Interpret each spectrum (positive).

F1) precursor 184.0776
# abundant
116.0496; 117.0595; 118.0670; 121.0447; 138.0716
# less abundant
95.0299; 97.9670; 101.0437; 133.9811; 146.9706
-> Fragment formulas: 138.0716 C8H9FN+, 118.0670 C5H9FNO+. Ion C9H11FNO2+, likely [M+H]+ of C9H10FNO2; structure open. Elutes at 0.9 min.
Structure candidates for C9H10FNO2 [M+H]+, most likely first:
  0.43 4-fluorophenylalanine, NC(Cc1ccc(F)cc1)C(=O)O
  0.09 m-fluoro-phenylalanine, NC(Cc1cccc(F)c1)C(=O)O
  0.07 2-fluorophenylalanine, NC(Cc1ccccc1F)C(=O)O
  0.41 not listed

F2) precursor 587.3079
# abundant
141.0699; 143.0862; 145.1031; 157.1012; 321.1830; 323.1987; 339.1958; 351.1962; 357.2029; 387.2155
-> Fragments: 351.1962 C16H31O8+, 321.1830 C22H25O2+, 157.1012 C12H13+, 143.0862 C11H11+, 141.0699 C11H9+. [M+H]+ of C29H46O12: Dihydroouabain, CC1OC(OC2CC(O)C3(CO)C4C(O)CC5(C)C(C6COC(=O)C6)CCC5(O)C4CCC3(O)C2)C(O)C(O)C1O, or an isomer much like it. Elutes at 3.0 min.
Structure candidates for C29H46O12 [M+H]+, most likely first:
  1.00 Dihydroouabain, CC1OC(OC2CC(O)C3(CO)C4C(O)CC5(C)C(C6COC(=O)C6)CCC5(O)C4CCC3(O)C2)C(O)C(O)C1O
  0.00 not listed

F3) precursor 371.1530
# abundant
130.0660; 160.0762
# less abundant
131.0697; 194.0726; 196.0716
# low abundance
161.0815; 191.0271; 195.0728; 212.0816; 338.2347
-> Fragments: 212.0816 C11H15ClNO+, 194.0726 C11H13ClN+, 160.0762 C10H10NO+, 130.0660 C9H8N+. Ion C21H24ClN2O2+, likely [M+H]+ of C21H23ClN2O2; structure open. Elutes at 3.8 min.
Structure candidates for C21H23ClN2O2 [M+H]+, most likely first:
  0.26 COc1cccc2[nH]cc(CN3CCC(O)(c4ccc(Cl)cc4)CC3)c12
  0.74 not listed

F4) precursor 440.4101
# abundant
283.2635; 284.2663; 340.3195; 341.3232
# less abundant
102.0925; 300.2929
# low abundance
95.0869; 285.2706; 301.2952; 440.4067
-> Fragment formulas: 340.3195 C21H42NO2+, 283.2635 C18H35O2+, 102.0925 C5H12NO+. Ion C27H54NO3+, likely [M+H]+ of C27H53NO3; structure open. Elutes at 6.0 min.
Structure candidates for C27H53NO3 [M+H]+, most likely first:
  0.21 CCCCCCCCCCCCCCCC(=O)OCCN1C(C)(C)CC(O)CC1(C)C (in silico)
  0.79 not listed

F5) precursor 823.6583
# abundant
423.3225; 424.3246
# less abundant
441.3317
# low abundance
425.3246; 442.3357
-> The ion is C54H88NaO4+. Elutes at 7.9 min.

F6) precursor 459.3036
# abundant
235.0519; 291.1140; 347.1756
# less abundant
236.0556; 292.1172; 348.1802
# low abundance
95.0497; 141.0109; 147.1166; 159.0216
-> Assigned ions: 347.1756 C20H28O3P+, 291.1140 C16H20O3P+. Ion C28H44O3P+, likely [M+H]+ of C28H43O3P; structure open. Elutes at 8.1 min.
Structure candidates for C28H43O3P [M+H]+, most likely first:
  0.49 bis(2,4-ditert-butylphenyl) hydrogen phosphite, CC(C)(C)c1ccc(OP(O)Oc2ccc(C(C)(C)C)cc2C(C)(C)C)c(C(C)(C)C)c1
  0.03 bis(3,5-ditert-butylphenyl) hydrogen phosphite, CC(C)(C)c1cc(OP(O)Oc2cc(C(C)(C)C)cc(C(C)(C)C)c2)cc(C(C)(C)C)c1
  0.03 bis(3,4-ditert-butylphenyl) hydrogen phosphite, CC(C)(C)c1ccc(OP(O)Oc2ccc(C(C)(C)C)c(C(C)(C)C)c2)cc1C(C)(C)C
  0.45 not listed

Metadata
Instrument: maXis
Study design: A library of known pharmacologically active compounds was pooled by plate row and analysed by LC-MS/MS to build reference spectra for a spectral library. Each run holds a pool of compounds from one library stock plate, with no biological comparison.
Sample metadata: dose: 10 µM; extract: methanol; run type: standard
Study: NIH Pharmacologically Active Library
